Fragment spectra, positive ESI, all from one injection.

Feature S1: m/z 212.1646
>15%: 212.164 [precursor],166.159 [C11H20N+],149.132 [C11H17+],93.070 [C7H9+],83.085 [C6H11+],81.070 [C6H9+],69.070 [C5H9+]. <15%: 191.883,184.169 [C11H22NO+],170.191,167.143 [C11H19O+],159.117 [C12H15+],148.969,145.043,129.048,121.101 [C9H13+],111.080 [C7H11O+],107.085 [C8H11+],97.102 [C7H13+],95.085 [C7H11+],71.050 [C4H7O+],67.054 [C5H7+],57.070 [C4H9+],55.055 [C4H7+],51.077.
Call: Ion formula C12H22NO2+; adduct and structure open. Eluted at 2.2 min.

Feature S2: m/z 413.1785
>15%: 413.177 [precursor],267.119 [C12H20NaO5+],227.089 [C9H16NaO5+]. <15%: 355.989,187.096 [C9H15O4+],119.154,111.051,111.044 [C6H7O2+],101.060 [C5H9O2+].
Call: Ion C18H30NaO9+, likely [M+Na]+ of C18H30O9; structure open. Eluted at 2.2 min.

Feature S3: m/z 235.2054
>15%: 235.205 [precursor]. <15%: 213.011,133.101 [C10H13+],87.039,81.070 [C6H9+],67.055 [C5H7+],57.073,57.070 [C4H9+],55.044.
Call: Ion formula C16H27O+; adduct and structure open. Eluted at 2.3 min.
Ranked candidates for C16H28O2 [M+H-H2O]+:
- 1-methoxy-4,4,8-trimethyltricyclo[6.3.1.02,5]dodecan-9-ol, COC12CCC(O)C(C)(CCC3C1CC3(C)C)C2: 0.11
- CCCCC1OCC2(CO)C(C)C=C(C)C1C2C: 0.05
- not listed: 0.84

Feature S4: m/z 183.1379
>15%: 183.138 [precursor],118.967,113.060 [C6H9O2+],99.044 [C5H7O2+]. <15%: 165.127 [C11H17O+],141.983,137.132 [C10H17+],127.075 [C7H11O2+],123.117 [C9H15+],123.080 [C8H11O+],121.101 [C9H13+],113.964,109.101 [C8H13+],109.065 [C7H9O+],107.085 [C8H11+],95.086 [C7H11+],85.101 [C6H13+],81.070 [C6H9+],71.049 [C4H7O+],57.070 [C4H9+].
Call: Ion C11H19O2+, likely [M+H]+ of C11H18O2; structure open. Eluted at 2.4 min.

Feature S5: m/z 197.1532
>15%: 197.153 [precursor],168.074,131.974,115.964,114.965,113.964,101.096 [C6H13O+],99.044 [C5H7O2+],97.065 [C6H9O+],95.085 [C7H11+],91.054 [C7H7+],86.060,85.028 [C4H5O2+]. <15%: 179.143 [C12H19O+],155.975,155.085,151.148 [C11H19+],141.091 [C8H13O2+],132.977,123.117 [C9H15+],123.080 [C8H11O+],113.060 [C6H9O2+],109.101 [C8H13+],107.086 [C8H11+],96.052,95.049 [C6H7O+],89.887,83.086 [C6H11+],81.070 [C6H9+],72.937,71.086 [C5H11+],71.013 [C3H3O2+],69.100,69.070 [C5H9+],57.070 [C4H9+],55.054 [C4H7+].
Call: Ion formula C12H21O2+; adduct and structure open. Eluted at 2.4 min.

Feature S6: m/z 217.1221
>15%: 217.123 [precursor],161.096 [C11H13O+]. <15%: 195.124,189.090 [C12H13O2+],171.081 [C12H11O+],155.070,153.937,135.080 [C9H11O+],107.049 [C7H7O+],95.049 [C6H7O+],67.055 [C5H7+].
Call: Ion formula C14H17O2+; adduct and structure open. Eluted at 2.5 min.

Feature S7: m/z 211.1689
>15%: 211.169 [precursor],193.159 [C13H21O+],155.106 [C9H15O2+],137.096 [C9H13O+],99.044 [C5H7O2+],97.065 [C6H9O+],95.086 [C7H11+],85.028 [C4H5O2+],59.049 [C3H7O+],57.070 [C4H9+]. <15%: 141.091 [C8H13O2+],139.112 [C9H15O+],128.951,127.075 [C7H11O2+],123.080 [C8H11O+],115.112 [C7H15O+],109.101 [C8H13+],97.101 [C7H13+],95.049 [C6H7O+],83.086 [C6H11+],81.070 [C6H9+],73.065 [C4H9O+],71.086 [C5H11+],69.070 [C5H9+].
Call: Ion C13H23O2+, likely [M+H]+ of C13H22O2; structure open. Likely class: Organooxygen compounds. Eluted at 2.5 min.

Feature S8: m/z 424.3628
>15%: 133.086,89.060,71.086 [C5H11+],57.070 [C4H9+]. <15%: 239.148 [C10H23O6+],220.212,171.812,85.101 [C6H13+],69.070 [C5H9+],55.944,52.061.
Call: [M+NH4]+ of C22H46O6: Laureth-5, CCCCCCCCCCCCOCCOCCOCCOCCOCCO, or an isomer much like it. Likely class: Organooxygen compounds. Eluted at 2.7 min.
Ranked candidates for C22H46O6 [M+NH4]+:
- Laureth-5, CCCCCCCCCCCCOCCOCCOCCOCCOCCO: 0.38
- CCCCCC(C)CCCCCOCCOCCOCCOCCOCCO: 0.07
- CCCCCCCCC(C)CCOCCOCCOCCOCCOCCO: 0.06
- CCCCCCC(C)CCCCOCCOCCOCCOCCOCCO: 0.03
- not listed: 0.46

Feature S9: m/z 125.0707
>15%: 125.071 [precursor],84.044 [C4H6NO+],83.060 [C4H7N2+]. <15%: 107.060 [C6H7N2+],84.055,64.928.
Call: Ion formula C6H9N2O+; adduct and structure open. Likely class: Diazines. May be an in-source fragment. Eluted at 5.8 min.

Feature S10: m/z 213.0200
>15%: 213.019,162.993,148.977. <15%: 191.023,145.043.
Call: Unknown. Eluted at 5.8 min.

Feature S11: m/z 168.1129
>15%: 168.113 [precursor],150.066,126.077,125.082,109.076 [C6H9N2+]. <15%: 151.086 [C8H11N2O+],150.102 [C8H12N3+],127.086 [C6H11N2O+],126.103 [C6H12N3+],126.085,126.066 [C5H8N3O+],125.090,125.071 [C6H9N2O+],123.092 [C7H11N2+],110.060 [C6H8NO+],86.060 [C4H8NO+],59.061 [C2H7N2+].
Call: Ion C8H14N3O+, likely [M+H]+ of C8H13N3O; structure open. Eluted at 5.9 min.

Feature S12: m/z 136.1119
>15%: 136.112 [precursor]. <15%: 121.089 [C8H11N+•],109.076,107.085 [C8H11+],95.086 [C7H11+],94.065 [C6H8N+],91.054 [C7H7+],81.070 [C6H9+],79.054 [C6H7+],70.942,62.907.
Call: Ion formula C9H14N+; adduct and structure open. Eluted at 10.5 min.

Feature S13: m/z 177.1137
>15%: 177.114 [precursor],136.087 [C7H10N3+],119.049. <15%: 160.087 [C9H10N3+],154.098,150.103 [C8H12N3+],149.107,137.095 [C7H11N3+•],137.072,135.092 [C8H11N2+],134.072 [C7H8N3+],133.077 [C8H9N2+],92.927,89.060,88.021,70.049,64.043,58.065 [C3H8N+].
Call: Ion formula C9H13N4+; adduct and structure open. Eluted at 13.8 min.

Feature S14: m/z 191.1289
>15%: 191.129 [precursor],133.076 [C8H9N2+]. <15%: 174.102 [C10H12N3+],173.108,163.099 [C8H11N4+],150.103 [C8H12N3+],150.090 [C7H10N4+•],150.077,149.082 [C7H9N4+],149.071,148.087 [C8H10N3+],133.066,108.055 [C5H6N3+],107.060 [C6H7N2+].
Call: Ion formula C10H15N4+; adduct and structure open. Eluted at 13.9 min.

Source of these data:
Acquired on: Q Exactive
Sample: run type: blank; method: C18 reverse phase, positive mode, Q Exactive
Dataset: ONR Primary - Stool
